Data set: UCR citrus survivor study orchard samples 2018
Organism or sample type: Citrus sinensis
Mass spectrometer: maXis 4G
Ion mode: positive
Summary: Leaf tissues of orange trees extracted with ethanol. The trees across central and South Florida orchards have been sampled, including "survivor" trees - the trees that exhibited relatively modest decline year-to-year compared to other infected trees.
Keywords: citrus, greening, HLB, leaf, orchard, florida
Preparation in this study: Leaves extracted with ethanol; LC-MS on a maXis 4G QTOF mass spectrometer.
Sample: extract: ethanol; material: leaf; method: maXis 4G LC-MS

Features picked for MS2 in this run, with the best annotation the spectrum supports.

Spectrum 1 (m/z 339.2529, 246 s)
- ++++ >50%: 161.1324 [C12H17+]	219.1746 [C15H23O+]
- +++ 15-50%: 159.1161 [C12H15+]	179.1429 [C12H19O+]	201.1650	339.2562 [precursor]
- ++ 4-15%: 81.0703 [C6H9+]	95.0848 [C7H11+]	105.0711	107.0863 [C8H11+]	119.0856 [C9H11+]	121.1001	147.1187	150.0531	162.1375	173.1335	180.1479	202.1651	220.1806	237.1846 [C15H25O2+]	238.1842	321.2414 [C20H33O3+ loss of H2O]
ID: Likely formula C20H34O4 ([M+H]+, ion C20H35O4+). (p = 0.91)

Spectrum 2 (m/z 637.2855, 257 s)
- ++++ >50%: 475.2342 [C26H35O8+]
- +++ 15-50%: 415.2116 [C24H31O6+]	457.2230 [C26H33O7+]	476.2372
- ++ 4-15%: 95.0127 [C5H3O2+]	95.0493 [C6H7O+]	151.1106	161.0603 [C10H9O2+]	171.1166 [C13H15+]	185.0978	309.1864	327.1229 [C19H19O5+]	329.1389 [C19H21O5+]	337.1779	369.2046 [C23H29O4+]	371.1874	397.2010 [C24H29O5+]	398.2036	416.2159	439.2173 [C19H35O11+]	458.2280	477.2400
ID: Likely formula C32H44O13 ([M+H]+, ion C32H45O13+). (p = 0.91)

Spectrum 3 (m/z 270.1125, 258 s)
- ++++ >50%: 105.0333 [C7H5O+]	122.0601 [C7H8NO+]	149.0604 [C9H9O2+]
- +++ 15-50%: 121.0648 [C8H9O+]	257.0682	270.1118 [precursor]
- ++ 4-15%: 106.0367	123.0632	148.0757 [C9H10NO+]	150.0641	188.0703 [C11H10NO2+ loss of C5H6O]	214.0504 [C12H8NO3+ loss of C4H8]
- + <4%: 79.0532	121.0267	133.0508	203.0912	229.0724	242.0439	258.0346	258.0725
ID: Likely formula C16H15NO3 ([M+H]+, ion C16H16NO3+). (p = 0.95)

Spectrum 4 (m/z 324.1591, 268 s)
- ++++ >50%: 105.0333 [C7H5O+]
- ++ 4-15%: 106.0367	160.0760 [C10H10NO+]	202.1223 [C13H16NO+]	324.1577 [precursor]
- + <4%: 306.1487
ID: Tentative composition C20H22NO3+. (p = 0.52)

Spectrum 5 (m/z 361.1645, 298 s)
- ++++ >50%: 233.0448 [C12H9O5+]	289.1076 [C16H17O5+ loss of C4H8O]
- +++ 15-50%: 247.0597 [C13H11O5+]	258.1130	259.0959 [C15H15O4+]	273.1128 [C16H17O4+ loss of C4H8O2]	315.1585 [C19H23O4+ loss of CH2O2]	361.1672 [precursor]
- ++ 4-15%: 203.0338 [C11H7O4+]	204.0406	205.0489 [C11H9O4+]	217.0496 [C12H9O4+]	231.0273	232.0355	234.0474	248.0609	290.1108	301.1416	316.1639	343.1545 [C20H23O5+ loss of H2O]
- + <4%: 260.0972	261.0786
ID: Likely formula C20H24O6 ([M+H]+, ion C20H25O6+). (p = 0.96)

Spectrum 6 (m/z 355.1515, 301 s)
- ++++ >50%: 355.1520 [precursor]
- +++ 15-50%: 287.0896 [C14H16NaO5+ loss of C5H8]
- ++ 4-15%: 227.0309 [C11H8NaO4+]	286.0808 [C14H15NaO5+•]	353.1243
- + <4%: 83.0909	85.1047	95.0137 [C5H3O2+]	116.0708	198.0285	215.0345 [C12H7O4+]	228.0345	230.0189 [C10H7NaO5+•]	259.0485	264.1431	268.0687	268.1180	283.0804	288.0909	295.0777	325.1292	353.2299
ID: Ion formula C19H24NaO5+; adduct and structure open. (p = 0.90)

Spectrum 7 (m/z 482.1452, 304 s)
- ++++ >50%: 272.0554 [C14H10NO5+]	482.1451 [precursor]
- +++ 15-50%: 244.0605 [C13H10NO4+]	273.0612
- ++ 4-15%: 245.0623	251.0699 [C16H11O3+]	274.0672	464.1367	465.1370
- + <4%: 173.0461	189.0549 [C11H9O3+]	201.0462	203.0704	213.0555	229.0442	241.0826	252.0713	259.0922	265.0886	271.0794	275.0853	283.0988
ID: Likely formula C25H23NO9 ([M+H]+, ion C25H24NO9+). (p = 0.93)

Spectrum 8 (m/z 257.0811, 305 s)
- ++++ >50%: 189.0550 [C11H9O3+ loss of C4H4O]	257.0821 [precursor]
- +++ 15-50%: 131.0488 [C9H7O+]	159.0450	227.0715	229.0500 [C13H9O4+ loss of C2H4]	229.0884
- ++ 4-15%: 161.0602 [C10H9O2+ loss of C5H4O2]	171.0462	173.0573	175.0416	185.0594 [C12H9O2+ loss of C3H4O2]	187.0365	190.0622	201.0526	202.0282	202.0855	205.0494 [C11H9O4+ loss of C4H4]	213.0553 [C13H9O3+ loss of C2H4O]	215.0708 [C13H11O3+ loss of C2H2O]	217.0478	244.0736 [C14H12O4+•]
ID: Ion formula C15H13O4+; adduct and structure open. Class: Coumarins and derivatives. (p = 1.00)
